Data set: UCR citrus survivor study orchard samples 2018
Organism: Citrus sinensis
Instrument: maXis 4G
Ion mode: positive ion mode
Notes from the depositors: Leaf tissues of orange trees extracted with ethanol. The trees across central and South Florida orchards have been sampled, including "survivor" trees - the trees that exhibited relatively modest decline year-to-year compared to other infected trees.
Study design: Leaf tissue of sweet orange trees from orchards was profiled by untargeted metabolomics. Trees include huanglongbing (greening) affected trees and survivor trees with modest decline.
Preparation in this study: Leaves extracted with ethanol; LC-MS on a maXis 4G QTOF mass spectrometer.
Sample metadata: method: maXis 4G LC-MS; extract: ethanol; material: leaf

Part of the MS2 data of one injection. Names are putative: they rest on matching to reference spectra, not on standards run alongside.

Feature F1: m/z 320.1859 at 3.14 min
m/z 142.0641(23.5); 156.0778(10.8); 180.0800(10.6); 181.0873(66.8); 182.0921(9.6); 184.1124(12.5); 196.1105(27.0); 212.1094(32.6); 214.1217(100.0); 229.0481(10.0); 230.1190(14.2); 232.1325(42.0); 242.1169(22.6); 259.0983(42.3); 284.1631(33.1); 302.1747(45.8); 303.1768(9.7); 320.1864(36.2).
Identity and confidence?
C18H26NO4+; most likely C18H25NO4 as [M+H]+. No structure assigned. Likely class: Indoles and derivatives.
Peak formulas, by exact mass: 142.0641: C10H8N+; 184.1124: C13H14N+; 214.1217: C14H16NO+; 232.1325: C14H18NO2+ loss of C4H8O2; 242.1169: C15H16NO2+ loss of C3H10O2; 284.1631: C18H22NO2+ loss of 2 H2O; 302.1747: C18H24NO3+ loss of H2O; 320.1864: C18H26NO4+ (precursor)

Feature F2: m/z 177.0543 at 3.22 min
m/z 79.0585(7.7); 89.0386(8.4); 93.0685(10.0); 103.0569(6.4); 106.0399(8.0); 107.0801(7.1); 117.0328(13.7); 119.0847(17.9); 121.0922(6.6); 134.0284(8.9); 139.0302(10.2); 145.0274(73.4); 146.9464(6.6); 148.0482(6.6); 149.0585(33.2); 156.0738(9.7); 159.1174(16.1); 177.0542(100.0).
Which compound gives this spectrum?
C10H9O3+; most likely C10H8O3 as [M+H]+. No structure assigned.
Peak formulas, by exact mass: 89.0386: C7H5+ loss of C3H4O3; 117.0328: C8H5O+ loss of C2H4O2; 145.0274: C9H5O2+ loss of CH4O; 149.0585: C9H9O2+ loss of CO; 177.0542: C10H9O3+ (precursor)

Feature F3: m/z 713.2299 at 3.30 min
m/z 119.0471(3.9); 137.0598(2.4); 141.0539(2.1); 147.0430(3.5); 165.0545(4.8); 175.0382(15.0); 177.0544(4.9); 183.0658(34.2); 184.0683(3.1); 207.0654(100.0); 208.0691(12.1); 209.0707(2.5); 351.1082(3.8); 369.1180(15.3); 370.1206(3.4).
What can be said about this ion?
The ion is C32H41O18+.
Peak formulas, by exact mass: 165.0545: C9H9O3+; 175.0382: C10H7O3+; 177.0544: C10H9O3+; 207.0654: C11H11O4+; 369.1180: C17H21O9+

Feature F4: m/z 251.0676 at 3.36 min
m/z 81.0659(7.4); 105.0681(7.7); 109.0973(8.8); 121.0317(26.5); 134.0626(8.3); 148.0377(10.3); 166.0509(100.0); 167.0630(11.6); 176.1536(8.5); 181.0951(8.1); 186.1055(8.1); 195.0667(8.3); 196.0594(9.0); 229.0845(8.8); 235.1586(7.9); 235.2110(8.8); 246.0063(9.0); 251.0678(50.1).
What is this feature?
No annotation.

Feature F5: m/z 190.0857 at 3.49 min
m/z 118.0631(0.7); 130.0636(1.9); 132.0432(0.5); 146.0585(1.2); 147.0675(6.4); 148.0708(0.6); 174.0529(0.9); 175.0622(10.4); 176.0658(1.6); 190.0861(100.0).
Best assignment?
C11H12NO2+; most likely C11H11NO2 as [M+H]+. No structure assigned.
Peak formulas, by exact mass: 132.0432: C8H6NO+ loss of C3H6O; 147.0675: C9H9NO+•; 175.0622: C10H9NO2+•; 190.0861: C11H12NO2+ (precursor)

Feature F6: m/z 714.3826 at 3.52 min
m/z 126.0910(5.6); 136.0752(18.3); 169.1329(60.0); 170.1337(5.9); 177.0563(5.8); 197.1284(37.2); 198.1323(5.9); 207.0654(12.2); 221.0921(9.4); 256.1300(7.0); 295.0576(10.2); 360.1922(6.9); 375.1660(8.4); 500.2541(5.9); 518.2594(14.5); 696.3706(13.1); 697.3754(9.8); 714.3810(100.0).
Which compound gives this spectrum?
C35H52N7O9+; most likely C35H51N7O9 as [M+H]+. No structure assigned. Likely class: Carboxylic acids and derivatives.
Peak formulas, by exact mass: 126.0910: C7H12NO+; 136.0752: C8H10NO+; 169.1329: C9H17N2O+; 197.1284: C10H17N2O2+; 221.0921: C11H13N2O3+; 256.1300: C12H14N7+; 375.1660: C18H23N4O5+; 518.2594: C25H36N5O7+; 696.3706: C35H50N7O8+ loss of H2O; 697.3754: C35H51N7O8+•; 714.3810: C35H52N7O9+ (precursor)
Chance of each structure for C35H51N7O9 [M+H]+: CC(C)C1NC(=O)C2CCCN2C(=O)C(C(C)C)NC(=O)C2CCCN2C(=O)C(C(C)O)NC(=O)CNC(=O)C(Cc2ccc(O)cc2)NC1=O (in silico): 0.21; something else: 0.79

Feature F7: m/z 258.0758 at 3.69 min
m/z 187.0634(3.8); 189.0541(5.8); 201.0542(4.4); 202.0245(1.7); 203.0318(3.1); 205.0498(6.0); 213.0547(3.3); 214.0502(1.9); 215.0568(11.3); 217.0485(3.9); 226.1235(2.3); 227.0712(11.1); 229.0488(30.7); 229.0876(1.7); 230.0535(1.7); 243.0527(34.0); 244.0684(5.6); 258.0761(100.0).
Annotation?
The ion is C14H12NO4+.
Peak formulas, by exact mass: 189.0541: C11H9O3+ loss of C3H3NO; 201.0542: C12H9O3+ loss of C2H3NO; 205.0498: C11H9O4+ loss of C3H3N; 213.0547: C13H9O3+ loss of CH3NO; 214.0502: C12H8NO3+ loss of C2H4O; 215.0568: C12H9NO3+•; 217.0485: C12H9O4+ loss of C2H3N; 229.0488: C13H9O4+ loss of CH3N; 243.0527: C13H9NO4+•; 258.0761: C14H12NO4+ (precursor)

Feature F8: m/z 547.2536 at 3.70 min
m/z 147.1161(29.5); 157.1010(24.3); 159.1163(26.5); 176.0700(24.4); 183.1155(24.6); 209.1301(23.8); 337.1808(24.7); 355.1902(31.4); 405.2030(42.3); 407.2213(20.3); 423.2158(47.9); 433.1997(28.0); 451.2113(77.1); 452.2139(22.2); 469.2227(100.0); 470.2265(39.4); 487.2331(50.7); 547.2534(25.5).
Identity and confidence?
The ion is C29H39O10+.
Peak formulas, by exact mass: 147.1161: C11H15+; 157.1010: C12H13+; 159.1163: C12H15+; 183.1155: C14H15+; 355.1902: C22H27O4+; 405.2030: C26H29O4+; 407.2213: C26H31O4+; 423.2158: C26H31O5+; 433.1997: C27H29O5+; 451.2113: C27H31O6+ loss of C2H8O4; 469.2227: C27H33O7+ loss of C2H6O3; 487.2331: C27H35O8+ loss of C2H4O2; 547.2534: C29H39O10+ (precursor)

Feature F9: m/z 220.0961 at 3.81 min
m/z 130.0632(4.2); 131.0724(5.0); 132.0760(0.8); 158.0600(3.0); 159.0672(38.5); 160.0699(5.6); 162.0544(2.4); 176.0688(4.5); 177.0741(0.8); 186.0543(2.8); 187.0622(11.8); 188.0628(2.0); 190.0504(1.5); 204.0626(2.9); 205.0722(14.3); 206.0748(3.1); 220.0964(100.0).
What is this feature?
The ion is C12H14NO3+.
Peak formulas, by exact mass: 131.0724: C9H9N+•; 158.0600: C10H8NO+ loss of C2H6O2; 159.0672: C10H9NO+•; 162.0544: C9H8NO2+ loss of C3H6O; 186.0543: C11H8NO2+ loss of CH6O; 187.0622: C11H9NO2+•; 205.0722: C11H11NO3+•; 220.0964: C12H14NO3+ (precursor)

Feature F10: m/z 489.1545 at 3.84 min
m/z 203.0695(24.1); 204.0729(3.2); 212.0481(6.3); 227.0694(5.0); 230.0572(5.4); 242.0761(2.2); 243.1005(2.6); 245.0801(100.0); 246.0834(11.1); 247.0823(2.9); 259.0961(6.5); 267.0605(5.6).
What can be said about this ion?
The ion is C28H25O8+. Likely class: Coumarins and derivatives.
Peak formulas, by exact mass: 203.0695: C12H11O3+; 227.0694: C14H11O3+; 245.0801: C14H13O4+; 259.0961: C15H15O4+

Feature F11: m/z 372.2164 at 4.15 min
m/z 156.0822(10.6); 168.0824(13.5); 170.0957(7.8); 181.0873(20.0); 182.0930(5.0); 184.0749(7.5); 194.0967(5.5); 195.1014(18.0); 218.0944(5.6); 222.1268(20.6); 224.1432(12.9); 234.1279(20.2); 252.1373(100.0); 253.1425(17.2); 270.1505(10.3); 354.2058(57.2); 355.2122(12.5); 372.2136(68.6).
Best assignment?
The ion is C22H30NO4+.
Peak formulas, by exact mass: 170.0957: C12H12N+; 181.0873: C13H11N+•; 184.0749: C12H10NO+; 194.0967: C14H12N+; 195.1014: C11H15O3+; 222.1268: C16H16N+; 224.1432: C16H18N+; 252.1373: C17H18NO+; 354.2058: C22H28NO3+ loss of H2O; 355.2122: C22H29NO3+•; 372.2136: C22H30NO4+ (precursor)

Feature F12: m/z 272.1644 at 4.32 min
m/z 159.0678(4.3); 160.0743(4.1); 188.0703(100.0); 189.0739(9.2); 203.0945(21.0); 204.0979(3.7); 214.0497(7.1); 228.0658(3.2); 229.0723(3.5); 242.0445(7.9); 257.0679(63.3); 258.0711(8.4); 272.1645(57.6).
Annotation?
C17H22NO2+; most likely C17H21NO2 as [M+H]+. No structure assigned.
Peak formulas, by exact mass: 160.0743: C10H10NO+; 188.0703: C11H10NO2+ loss of C6H12; 272.1645: C17H22NO2+ (precursor)
Chance of each structure for C17H21NO2 [M+H]+: COc1cccc2c(=O)cc(CCC=C(C)C)n(C)c12 (in silico): 0.18; something else: 0.82

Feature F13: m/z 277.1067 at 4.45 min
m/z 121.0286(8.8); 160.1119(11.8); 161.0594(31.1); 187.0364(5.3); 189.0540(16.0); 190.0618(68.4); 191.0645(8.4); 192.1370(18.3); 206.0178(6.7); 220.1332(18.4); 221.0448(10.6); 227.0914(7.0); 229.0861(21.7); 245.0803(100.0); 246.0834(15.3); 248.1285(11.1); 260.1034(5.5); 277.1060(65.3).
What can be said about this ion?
C15H17O5+; most likely C15H16O5 as [M+H]+. No structure assigned. Likely class: Coumarins and derivatives.
Peak formulas, by exact mass: 121.0286: C7H5O2+; 161.0594: C10H9O2+; 189.0540: C11H9O3+ loss of C4H8O2; 190.0618: C11H10O3+•; 221.0448: C11H9O5+ loss of C4H8; 227.0914: C11H15O5+ loss of C4H2; 229.0861: C14H13O3+ loss of CH4O2; 245.0803: C14H13O4+ loss of CH4O; 277.1060: C15H17O5+ (precursor)

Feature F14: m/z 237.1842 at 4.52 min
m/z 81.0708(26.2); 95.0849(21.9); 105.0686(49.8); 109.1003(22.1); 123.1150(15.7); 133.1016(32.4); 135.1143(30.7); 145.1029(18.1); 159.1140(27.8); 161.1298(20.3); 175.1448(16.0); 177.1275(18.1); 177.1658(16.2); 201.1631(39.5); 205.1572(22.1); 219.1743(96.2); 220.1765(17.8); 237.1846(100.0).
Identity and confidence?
The ion is C15H25O2+.
Peak formulas, by exact mass: 95.0849: C7H11+; 105.0686: C8H9+; 109.1003: C8H13+; 133.1016: C10H13+; 177.1275: C12H17O+ loss of C3H8O; 201.1631: C15H21+ loss of 2 H2O; 205.1572: C14H21O+ loss of CH4O; 219.1743: C15H23O+ loss of H2O; 237.1846: C15H25O2+ (precursor)

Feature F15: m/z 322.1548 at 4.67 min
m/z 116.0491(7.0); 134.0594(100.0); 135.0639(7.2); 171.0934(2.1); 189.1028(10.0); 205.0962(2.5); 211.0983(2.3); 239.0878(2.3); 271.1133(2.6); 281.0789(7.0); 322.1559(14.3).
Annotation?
C19H20N3O2+; most likely C19H19N3O2 as [M+H]+. No structure assigned.
Peak formulas, by exact mass: 116.0491: C8H6N+; 134.0594: C8H8NO+; 322.1559: C19H20N3O2+ (precursor)
Chance of each structure for C19H19N3O2 [M+H]+: CNc1ccccc1C(=O)N1CCOC(c2cccc(C#N)c2)C1 (in silico): 0.13; something else: 0.87

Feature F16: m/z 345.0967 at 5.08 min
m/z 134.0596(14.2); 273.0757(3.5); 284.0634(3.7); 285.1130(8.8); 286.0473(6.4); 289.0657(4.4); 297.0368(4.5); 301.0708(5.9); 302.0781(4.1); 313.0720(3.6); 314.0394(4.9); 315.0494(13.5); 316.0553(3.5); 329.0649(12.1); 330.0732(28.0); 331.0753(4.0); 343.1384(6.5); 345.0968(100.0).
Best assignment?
The ion is C18H17O7+. Likely class: Flavonoids.
Peak formulas, by exact mass: 273.0757: C15H13O5+ loss of C3H4O2; 286.0473: C15H10O6+•; 297.0368: C16H9O6+ loss of C2H8O; 301.0708: C16H13O6+ loss of C2H4O; 302.0781: C16H14O6+•; 315.0494: C16H11O7+ loss of C2H6; 329.0649: C17H13O7+ loss of CH4; 330.0732: C17H14O7+•; 345.0968: C18H17O7+ (precursor)
Chance of each structure for C18H16O7 [M+H]+: Cirsilineol, COc1cc(-c2cc(=O)c3c(O)c(OC)c(OC)cc3o2)ccc1O: 0.11; Eupatorin, COc1ccc(-c2cc(=O)c3c(O)c(OC)c(OC)cc3o2)cc1O: 0.06; something else: 0.83

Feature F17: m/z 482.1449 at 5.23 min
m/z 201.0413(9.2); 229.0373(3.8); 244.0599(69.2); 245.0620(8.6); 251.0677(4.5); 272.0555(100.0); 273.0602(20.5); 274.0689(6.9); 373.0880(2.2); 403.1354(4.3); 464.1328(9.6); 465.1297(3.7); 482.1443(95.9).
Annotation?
C25H24NO9+; most likely C25H23NO9 as [M+H]+. No structure assigned.
Peak formulas, by exact mass: 244.0599: C13H10NO4+; 272.0555: C14H10NO5+; 274.0689: C14H12NO5+; 464.1328: C25H22NO8+ loss of H2O; 482.1443: C25H24NO9+ (precursor)

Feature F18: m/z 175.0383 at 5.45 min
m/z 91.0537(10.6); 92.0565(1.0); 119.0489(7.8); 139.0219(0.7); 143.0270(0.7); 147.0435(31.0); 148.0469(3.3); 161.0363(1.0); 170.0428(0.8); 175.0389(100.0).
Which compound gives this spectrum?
The ion is C10H7O3+.
Peak formulas, by exact mass: 91.0537: C7H7+ loss of C3O3; 119.0489: C8H7O+ loss of C2O2; 147.0435: C9H7O2+ loss of CO; 175.0389: C10H7O3+ (precursor)

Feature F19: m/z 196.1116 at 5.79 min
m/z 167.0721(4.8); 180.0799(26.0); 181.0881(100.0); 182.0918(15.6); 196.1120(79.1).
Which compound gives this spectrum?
The ion is C14H14N+.
Peak formulas, by exact mass: 180.0799: C13H10N+ loss of CH4; 181.0881: C13H11N+•; 196.1120: C14H14N+ (precursor)

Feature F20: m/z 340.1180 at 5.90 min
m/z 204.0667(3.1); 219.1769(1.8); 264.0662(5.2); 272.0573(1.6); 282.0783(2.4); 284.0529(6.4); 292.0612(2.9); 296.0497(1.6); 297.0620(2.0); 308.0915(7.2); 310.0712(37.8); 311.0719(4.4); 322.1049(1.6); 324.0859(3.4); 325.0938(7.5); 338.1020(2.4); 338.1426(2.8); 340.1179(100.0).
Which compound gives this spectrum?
C19H18NO5+; most likely C19H17NO5 as [M+H]+. No structure assigned. Likely class: Quinolines and derivatives.
Peak formulas, by exact mass: 284.0529: C15H10NO5+ loss of C4H8; 308.0915: C18H14NO4+ loss of CH4O; 310.0712: C17H12NO5+ loss of C2H6; 322.1049: C19H16NO4+ loss of H2O; 324.0859: C18H14NO5+ loss of CH4; 325.0938: C18H15NO5+•; 340.1179: C19H18NO5+ (precursor)
Chance of each structure for C19H17NO5 [M+H]+: COc1c(O)ccc2c(=O)c3c(O)cc4c(c3[nH]c12)C=CC(C)(C)O4: 0.20; Citracridone III, Cn1c2c(O)c(O)ccc2c(=O)c2c(O)cc3c(c21)C=CC(C)(C)O3: 0.05; something else: 0.75

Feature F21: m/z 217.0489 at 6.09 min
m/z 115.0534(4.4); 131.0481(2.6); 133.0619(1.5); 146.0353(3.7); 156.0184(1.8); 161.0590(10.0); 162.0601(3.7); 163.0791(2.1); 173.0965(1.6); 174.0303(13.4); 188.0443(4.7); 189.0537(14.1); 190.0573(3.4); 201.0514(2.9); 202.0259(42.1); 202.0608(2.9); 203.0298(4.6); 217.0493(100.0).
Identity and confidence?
C12H9O4+; most likely C12H8O4 as [M+H]+. No structure assigned. Likely class: Coumarins and derivatives.
Peak formulas, by exact mass: 115.0534: C9H7+; 131.0481: C9H7O+ loss of C3H2O3; 161.0590: C10H9O2+ loss of C2O2; 174.0303: C10H6O3+•; 189.0537: C11H9O3+ loss of CO; 202.0259: C11H6O4+•; 217.0493: C12H9O4+ (precursor)
Chance of each structure for C12H8O4 [M+H]+: sphondin, COc1cc2ccc(=O)oc2c2ccoc12: 0.30; 4-methoxyfuro[3,2-g]chromen-5-one, COc1c2ccoc2cc2occc(=O)c12: 0.08; Isobergaptene, COc1cc2occc2c2oc(=O)ccc12: 0.06; 3-methoxyfuro[2,3-h]chromen-2-one, COc1cc2ccc3occc3c2oc1=O: 0.05; methoxsalen, COc1c2occc2cc2ccc(=O)oc12: 0.04; something else: 0.47

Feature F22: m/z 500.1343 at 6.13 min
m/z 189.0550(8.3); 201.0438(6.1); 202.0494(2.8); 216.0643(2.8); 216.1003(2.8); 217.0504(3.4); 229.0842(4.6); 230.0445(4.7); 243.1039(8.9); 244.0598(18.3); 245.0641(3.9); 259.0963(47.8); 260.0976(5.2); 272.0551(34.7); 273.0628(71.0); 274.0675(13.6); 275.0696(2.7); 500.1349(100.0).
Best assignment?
C28H22NO8+; most likely C28H21NO8 as [M+H]+. No structure assigned. Likely class: Quinolines and derivatives.
Peak formulas, by exact mass: 189.0550: C11H9O3+; 229.0842: C14H13O3+; 230.0445: C12H8NO4+; 243.1039: C18H13N+•; 244.0598: C13H10NO4+; 259.0963: C15H15O4+; 272.0551: C14H10NO5+; 273.0628: C14H11NO5+•; 500.1349: C28H22NO8+ (precursor)
Chance of each structure for C28H21NO8 [M+H]+: COc1cc(O)c2c(=O)c3ccc(O)c(OC4=CC(C)(C)Oc5ccc6ccc(=O)oc6c54)c3[nH]c2c1 (in silico): 0.06; Cn1c2cc(O)cc(O)c2c(=O)c2ccc3c(c21)OCC(C)(C=Cc1c(O)ccc2ccc(=O)oc12)O3 (in silico): 0.04; something else: 0.90

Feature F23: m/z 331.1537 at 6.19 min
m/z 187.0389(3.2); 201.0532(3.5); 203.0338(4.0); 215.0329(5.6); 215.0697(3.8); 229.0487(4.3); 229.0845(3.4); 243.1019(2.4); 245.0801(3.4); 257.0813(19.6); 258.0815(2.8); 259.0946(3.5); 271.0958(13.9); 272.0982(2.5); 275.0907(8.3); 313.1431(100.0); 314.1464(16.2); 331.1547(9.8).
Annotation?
The ion is C19H23O5+.
Peak formulas, by exact mass: 215.0329: C12H7O4+; 229.0487: C13H9O4+; 257.0813: C15H13O4+ loss of C4H10O; 271.0958: C16H15O4+ loss of C3H8O; 275.0907: C15H15O5+ loss of C4H8; 313.1431: C19H21O4+ loss of H2O; 331.1547: C19H23O5+ (precursor)

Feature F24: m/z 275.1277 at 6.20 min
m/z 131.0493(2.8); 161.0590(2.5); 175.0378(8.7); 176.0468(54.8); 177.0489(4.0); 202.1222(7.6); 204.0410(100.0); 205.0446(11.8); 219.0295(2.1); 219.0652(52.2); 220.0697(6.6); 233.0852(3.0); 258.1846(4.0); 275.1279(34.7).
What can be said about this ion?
[M+H]+ of C16H18O4. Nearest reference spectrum O-Methylcedrelopsin, COc1cc2ccc(=O)oc2c(CC=C(C)C)c1OC; the fit is partial, so an isomer is as likely.
Peak formulas, by exact mass: 176.0468: C10H8O3+•; 204.0410: C11H8O4+•; 219.0652: C12H11O4+ loss of C4H8; 275.1279: C16H19O4+ (precursor)

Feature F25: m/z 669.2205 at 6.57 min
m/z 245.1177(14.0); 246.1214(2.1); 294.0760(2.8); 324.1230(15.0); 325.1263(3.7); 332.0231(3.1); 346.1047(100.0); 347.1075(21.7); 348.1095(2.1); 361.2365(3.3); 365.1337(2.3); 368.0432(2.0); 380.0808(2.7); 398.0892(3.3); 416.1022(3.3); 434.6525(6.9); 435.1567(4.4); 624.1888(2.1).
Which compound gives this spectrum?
The ion is C38H34N2NaO8+.
Peak formulas, by exact mass: 324.1230: C19H18NO4+

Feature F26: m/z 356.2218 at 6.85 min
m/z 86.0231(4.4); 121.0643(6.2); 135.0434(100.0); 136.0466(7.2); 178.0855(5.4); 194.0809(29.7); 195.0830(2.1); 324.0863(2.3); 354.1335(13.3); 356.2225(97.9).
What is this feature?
The ion is C22H30NO3+.
Peak formulas, by exact mass: 86.0231: C3H4NO2+; 121.0643: C8H9O+; 135.0434: C8H7O2+; 178.0855: C10H12NO2+; 194.0809: C10H12NO3+; 356.2225: C22H30NO3+ (precursor)

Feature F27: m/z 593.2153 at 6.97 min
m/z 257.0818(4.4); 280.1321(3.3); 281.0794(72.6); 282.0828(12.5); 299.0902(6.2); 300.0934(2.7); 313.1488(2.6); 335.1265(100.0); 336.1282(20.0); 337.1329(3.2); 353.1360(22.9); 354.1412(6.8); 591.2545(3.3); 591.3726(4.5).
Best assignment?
C34H34NaO8+; most likely C34H34O8 as [M+Na]+. No structure assigned. Likely class: Coumarins and derivatives.
Peak formulas, by exact mass: 281.0794: C17H13O4+; 299.0902: C17H15O5+; 335.1265: C21H19O4+

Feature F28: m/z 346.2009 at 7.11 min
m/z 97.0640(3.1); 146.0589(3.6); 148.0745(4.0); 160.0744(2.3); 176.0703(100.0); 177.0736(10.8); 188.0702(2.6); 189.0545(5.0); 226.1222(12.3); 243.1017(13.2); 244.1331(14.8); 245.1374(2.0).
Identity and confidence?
The ion is C20H28NO4+.
Peak formulas, by exact mass: 176.0703: C10H10NO2+; 189.0545: C11H9O3+; 226.1222: C15H16NO+; 243.1017: C15H15O3+; 244.1331: C15H18NO2+

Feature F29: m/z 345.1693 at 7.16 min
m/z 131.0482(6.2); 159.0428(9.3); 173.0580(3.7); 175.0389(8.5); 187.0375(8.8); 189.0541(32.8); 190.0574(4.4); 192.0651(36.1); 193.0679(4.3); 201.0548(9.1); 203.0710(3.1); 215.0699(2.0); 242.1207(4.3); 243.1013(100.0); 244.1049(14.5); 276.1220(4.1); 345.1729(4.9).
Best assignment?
C20H25O5+; most likely C20H24O5 as [M+H]+. No structure assigned.
Peak formulas, by exact mass: 131.0482: C9H7O+; 159.0428: C10H7O2+; 175.0389: C10H7O3+; 187.0375: C11H7O3+; 189.0541: C11H9O3+; 201.0548: C12H9O3+; 243.1013: C15H15O3+
Chance of each structure for C20H24O5 [M+H]+: C=C(C)C(COC(=O)CC(C)C)c1c(OC)ccc2ccc(=O)oc12: 0.07; COc1ccc2ccc(=O)oc2c1CC=C(C)COC(=O)CC(C)C: 0.05; something else: 0.88
